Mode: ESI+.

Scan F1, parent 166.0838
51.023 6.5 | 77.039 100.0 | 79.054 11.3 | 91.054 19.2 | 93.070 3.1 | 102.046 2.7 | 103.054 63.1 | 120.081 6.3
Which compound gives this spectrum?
Main product ions: 103.054 C8H7+, 91.054 C7H7+, 77.039 C6H5+. The ion is C9H12NO2+. tR 1.5 min.

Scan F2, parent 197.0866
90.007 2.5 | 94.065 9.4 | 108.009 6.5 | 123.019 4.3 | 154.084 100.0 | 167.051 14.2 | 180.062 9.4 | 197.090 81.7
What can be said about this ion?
Fragment formulas: 180.062 C7H11NNaO3+, 154.084 C6H13NNaO2+, 94.065 C6H8N+. The ion is C7H14N2NaO3+. tR 2.4 min.

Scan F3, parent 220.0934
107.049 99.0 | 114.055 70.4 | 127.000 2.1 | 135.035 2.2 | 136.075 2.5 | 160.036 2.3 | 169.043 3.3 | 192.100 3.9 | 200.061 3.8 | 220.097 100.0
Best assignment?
Main product ions: 114.055 C5H8NO2+, 107.049 C7H7O+. The ion is C12H14NO3+. tR 2.6 min.

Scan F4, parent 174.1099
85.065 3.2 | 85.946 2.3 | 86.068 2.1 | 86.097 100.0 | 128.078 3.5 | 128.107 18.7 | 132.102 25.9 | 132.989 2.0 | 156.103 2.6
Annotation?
Main product ions: 132.102 C6H14NO2+, 128.107 C7H14NO+, 86.097 C5H12N+. The ion is C8H16NO3+. tR 2.8 min.
Possible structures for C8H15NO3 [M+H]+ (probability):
- N-acetyl-l-leucine, CC(=O)NC(CC(C)C)C(=O)O (0.18)
- N-Acetyl-allo-isoleucine, CCC(C)C(NC(C)=O)C(=O)O (0.07)
- other (0.75)

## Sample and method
Source: Penicillium atrosanguineum
MS platform: 6545 Q-TOF LC/MS
Preparation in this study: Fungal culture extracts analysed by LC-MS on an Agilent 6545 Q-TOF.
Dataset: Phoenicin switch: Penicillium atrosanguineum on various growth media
Tags: Penicillium, atrosanguineum, carbon-sources
Repository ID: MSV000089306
